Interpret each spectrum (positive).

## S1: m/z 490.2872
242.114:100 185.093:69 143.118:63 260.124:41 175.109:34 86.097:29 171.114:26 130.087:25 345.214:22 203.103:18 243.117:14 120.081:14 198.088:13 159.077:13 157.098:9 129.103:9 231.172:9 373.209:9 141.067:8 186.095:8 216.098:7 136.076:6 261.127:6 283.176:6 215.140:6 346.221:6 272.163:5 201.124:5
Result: Likely formula C21H39N5O8 ([M+H]+, ion C21H40N5O8+). Confidence 0.96. RT = 3.6 min.
Fragment ions: 86.097 C5H12N+; 130.087 C6H12NO2+; 136.076 C8H10NO+; 141.067 C6H9N2O2+; 143.118 C7H15N2O+; 157.098 C7H13N2O2+; 159.077 C6H11N2O3+; 171.114 C8H15N2O2+; 175.109 C7H15N2O3+; 185.093 C8H13N2O3+; 198.088 C8H12N3O3+; 201.124 C9H17N2O3+; 203.103 C8H15N2O4+; 215.140 C10H19N2O3+; 216.098 C8H14N3O4+; 231.172 C11H23N2O3+; 242.114 C10H16N3O4+; 260.124 C10H18N3O5+; 272.163 C12H22N3O4+; 345.214 C15H29N4O5+; 373.209 C16H29N4O6+

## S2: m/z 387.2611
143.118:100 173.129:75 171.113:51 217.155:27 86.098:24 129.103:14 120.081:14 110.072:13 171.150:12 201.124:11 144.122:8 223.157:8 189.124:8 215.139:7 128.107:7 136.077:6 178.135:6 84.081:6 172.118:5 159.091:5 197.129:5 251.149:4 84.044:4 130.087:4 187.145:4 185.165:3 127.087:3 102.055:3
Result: Likely formula C18H34N4O5 ([M+H]+, ion C18H35N4O5+). Class: Polypeptides. Confidence 0.94. RT = 3.6 min.
Ranked candidates for C18H34N4O5 [M+H]+: 0.04 CC(N)C(=O)NC(C(=O)NC(C(=O)NC(C(=O)O)C(C)C)C(C)C)C(C)C (in silico); 0.03 CCC(C)C(NC(=O)CN)C(=O)NC(C(=O)NC(C(=O)O)C(C)C)C(C)C (in silico); 0.03 CC(C)CC(NC(=O)CN)C(=O)NC(C(=O)NC(C(=O)O)C(C)C)C(C)C (in silico); 0.90 none of these
Fragment ions: 84.081 C5H10N+; 110.072 C5H8N3+; 128.107 C7H14NO+; 136.077 C8H10NO+; 143.118 C7H15N2O+; 159.091 C10H11N2+; 171.113 C8H15N2O2+; 171.150 C9H19N2O+; 173.129 C8H17N2O2+; 178.135 C10H16N3+; 189.124 C8H17N2O3+; 197.129 C10H17N2O2+; 201.124 C9H17N2O3+; 215.139 C10H19N2O3+; 217.155 C10H21N2O3+; 223.157 C11H19N4O+

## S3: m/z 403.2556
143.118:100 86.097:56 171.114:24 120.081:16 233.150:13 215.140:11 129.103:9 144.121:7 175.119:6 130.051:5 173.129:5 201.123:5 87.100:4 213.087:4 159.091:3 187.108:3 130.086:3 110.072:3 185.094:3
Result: Likely formula C18H34N4O6 ([M+H]+, ion C18H35N4O6+). Confidence 0.98. RT = 3.7 min.
Fragment ions: 86.097 C5H12N+; 130.051 C5H8NO3+; 143.118 C7H15N2O+; 171.114 C8H15N2O2+; 173.129 C8H17N2O2+; 201.123 C9H17N2O3+; 215.140 C10H19N2O3+; 233.150 C10H21N2O4+

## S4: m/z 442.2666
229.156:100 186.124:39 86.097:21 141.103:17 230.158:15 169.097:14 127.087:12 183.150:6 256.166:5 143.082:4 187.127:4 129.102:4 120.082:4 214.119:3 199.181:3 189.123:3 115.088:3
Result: Likely formula C20H35N5O6 ([M+H]+, ion C20H36N5O6+). Confidence 0.97. RT = 3.7 min.
Ranked candidates for C20H35N5O6 [M+H]+: 0.12 CCC(C)C(NC(=O)C1CCCN1C(=O)C(NC(=O)C(N)CC(N)=O)C(C)C)C(=O)O (in silico); 0.06 CC(C)CC(NC(=O)C1CCCN1C(=O)C(NC(=O)C(N)CC(N)=O)C(C)C)C(=O)O (in silico); 0.82 none of these
Fragment ions: 86.097 C5H12N+; 127.087 C6H11N2O+; 141.103 C7H13N2O+; 143.082 C6H11N2O2+; 169.097 C8H13N2O2+; 183.150 C10H19N2O+; 186.124 C8H16N3O2+; 229.156 C11H21N2O3+; 256.166 C12H22N3O3+

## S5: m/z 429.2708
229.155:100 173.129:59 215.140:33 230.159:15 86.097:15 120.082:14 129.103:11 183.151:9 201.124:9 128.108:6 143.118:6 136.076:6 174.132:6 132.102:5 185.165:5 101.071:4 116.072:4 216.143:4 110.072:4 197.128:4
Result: Likely formula C20H36N4O6 ([M+H]+, ion C20H37N4O6+). Confidence 0.98. RT = 3.7 min.
Ranked candidates for C20H36N4O6 [M+H]+: 0.07 CCC(C)C(NC(=O)C1CCCN1C(=O)C(NC(=O)C(N)C(C)O)C(C)C)C(=O)O (in silico); 0.06 CC(C)CC(NC(=O)C1CCCN1C(=O)C(NC(=O)C(N)C(C)O)C(C)C)C(=O)O (in silico); 0.87 none of these
Fragment ions: 86.097 C5H12N+; 101.071 C4H9N2O+; 116.072 C5H10NO2+; 128.108 C7H14NO+; 132.102 C6H14NO2+; 136.076 C8H10NO+; 143.118 C7H15N2O+; 173.129 C8H17N2O2+; 183.151 C10H19N2O+; 201.124 C9H17N2O3+; 215.140 C10H19N2O3+; 229.155 C11H21N2O3+

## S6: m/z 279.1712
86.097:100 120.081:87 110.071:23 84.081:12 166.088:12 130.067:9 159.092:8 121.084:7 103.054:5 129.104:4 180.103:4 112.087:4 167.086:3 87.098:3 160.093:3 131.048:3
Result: Tentative: H-Leu-Phe-OH (C15H22N2O3, [M+H]+), CC(C)CC(N)C(=O)NC(Cc1ccccc1)C(=O)O, or a close isomer. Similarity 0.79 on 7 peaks. RT = 3.8 min.
Fragment ions: 84.081 C5H10N+; 86.097 C5H12N+; 166.088 C9H12NO2+

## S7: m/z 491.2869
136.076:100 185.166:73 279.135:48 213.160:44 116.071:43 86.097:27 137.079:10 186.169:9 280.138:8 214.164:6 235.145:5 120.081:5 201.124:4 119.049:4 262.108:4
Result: Likely formula C25H38N4O6 ([M+H]+, ion C25H39N4O6+). Confidence 0.99. RT = 3.8 min.
Ranked candidates for C25H38N4O6 [M+H]+: 0.08 CC(C)CC(N)C(=O)NC(C(=O)NC(Cc1ccc(O)cc1)C(=O)N1CCCC1C(=O)O)C(C)C (in silico); 0.03 CCC(C)C(N)C(=O)NC(C(=O)NC(Cc1ccc(O)cc1)C(=O)N1CCCC1C(=O)O)C(C)C (in silico); 0.89 none of these
Fragment ions: 86.097 C5H12N+; 116.071 C5H10NO2+; 136.076 C8H10NO+; 185.166 C10H21N2O+; 201.124 C9H17N2O3+; 213.160 C11H21N2O2+; 235.145 C13H19N2O2+; 279.135 C14H19N2O4+

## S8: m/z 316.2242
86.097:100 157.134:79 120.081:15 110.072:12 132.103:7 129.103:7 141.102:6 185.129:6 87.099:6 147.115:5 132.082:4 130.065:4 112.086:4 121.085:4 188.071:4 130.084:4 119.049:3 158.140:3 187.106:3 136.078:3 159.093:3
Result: Likely formula C15H29N3O4 ([M+H]+, ion C15H30N3O4+). Confidence 0.95. RT = 3.8 min.
Ranked candidates for C15H29N3O4 [M+H]+: 0.08 Ala-Ile-Ile, CCC(C)C(NC(=O)C(NC(=O)C(C)N)C(C)CC)C(=O)O; 0.06 Ala-Ile-Leu, CCC(C)C(NC(=O)C(C)N)C(=O)NC(CC(C)C)C(=O)O; 0.05 Ala-Leu-Ile, CCC(C)C(NC(=O)C(CC(C)C)NC(=O)C(C)N)C(=O)O; 0.03 Ala-Leu-Leu, CC(C)CC(NC(=O)C(CC(C)C)NC(=O)C(C)N)C(=O)O; 0.78 none of these
Fragment ions: 86.097 C5H12N+; 110.072 C5H8N3+; 130.065 C9H8N+; 132.082 C9H10N+; 132.103 C6H14NO2+; 141.102 C7H13N2O+; 157.134 C8H17N2O+; 185.129 C9H17N2O2+

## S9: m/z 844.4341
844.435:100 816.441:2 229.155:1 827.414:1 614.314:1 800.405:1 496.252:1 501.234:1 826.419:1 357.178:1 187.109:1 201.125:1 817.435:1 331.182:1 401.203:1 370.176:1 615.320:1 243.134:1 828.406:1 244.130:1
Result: Unassigned. RT = 4.1 min

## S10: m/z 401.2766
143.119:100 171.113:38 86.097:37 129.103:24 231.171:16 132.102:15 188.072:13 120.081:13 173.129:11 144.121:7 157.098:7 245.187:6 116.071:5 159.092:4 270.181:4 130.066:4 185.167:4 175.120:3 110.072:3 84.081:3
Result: Likely formula C19H36N4O5 ([M+H]+, ion C19H37N4O5+). Confidence 0.98. RT = 4.1 min.
Fragment ions: 86.097 C5H12N+; 116.071 C5H10NO2+; 132.102 C6H14NO2+; 143.119 C7H15N2O+; 157.098 C7H13N2O2+; 159.092 C10H11N2+; 171.113 C8H15N2O2+; 173.129 C8H17N2O2+; 188.072 C11H10NO2+; 231.171 C11H23N2O3+; 245.187 C12H25N2O3+

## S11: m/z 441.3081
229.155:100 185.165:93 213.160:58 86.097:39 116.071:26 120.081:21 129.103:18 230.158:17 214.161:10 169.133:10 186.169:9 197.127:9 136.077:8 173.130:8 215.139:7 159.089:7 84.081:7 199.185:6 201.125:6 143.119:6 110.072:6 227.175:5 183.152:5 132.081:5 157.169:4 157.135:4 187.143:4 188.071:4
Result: Likely formula C22H40N4O5 ([M+H]+, ion C22H41N4O5+). Confidence 0.95. RT = 4.1 min.
Fragment ions: 84.081 C5H10N+; 86.097 C5H12N+; 110.072 C5H8N3+; 116.071 C5H10NO2+; 132.081 C9H10N+; 136.077 C8H10NO+; 143.119 C7H15N2O+; 159.089 C5H11N4O2+; 169.133 C9H17N2O+; 173.130 C8H17N2O2+; 185.165 C10H21N2O+; 201.125 C9H17N2O3+; 213.160 C11H21N2O2+; 215.139 C10H19N2O3+; 229.155 C11H21N2O3+

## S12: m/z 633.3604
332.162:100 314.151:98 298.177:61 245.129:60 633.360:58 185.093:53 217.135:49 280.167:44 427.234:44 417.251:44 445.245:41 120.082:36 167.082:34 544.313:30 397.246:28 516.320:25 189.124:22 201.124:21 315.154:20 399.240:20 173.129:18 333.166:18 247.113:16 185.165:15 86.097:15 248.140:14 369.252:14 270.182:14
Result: Likely formula C31H48N6O8 ([M+H]+, ion C31H49N6O8+). Confidence 0.99. RT = 4.3 min.
Fragment ions: 86.097 C5H12N+; 167.082 C8H11N2O2+; 173.129 C8H17N2O2+; 185.093 C8H13N2O3+; 185.165 C10H21N2O+; 189.124 C8H17N2O3+; 201.124 C9H17N2O3+; 217.135 C13H17N2O+; 245.129 C14H17N2O2+; 247.113 C18H15O+; 248.140 C13H18N3O2+; 270.182 C13H24N3O3+; 280.167 C14H22N3O3+; 298.177 C14H24N3O4+; 314.151 C17H20N3O3+; 332.162 C17H22N3O4+; 397.246 C19H33N4O5+; 516.320 C27H42N5O5+; 544.313 C28H42N5O6+ loss of C3H7NO2; 633.360 C31H49N6O8+ precursor

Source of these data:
Source: Kyphosus
Mass spectrometer: maXis
Material: gut digesta
Extract: 50% MeOH/H2O
Gut section: pyloric caeca
Method: polar C18, ESI positive, DDA, maXis HD
Project: Fishgut Samples from Kona June 2019
Accession: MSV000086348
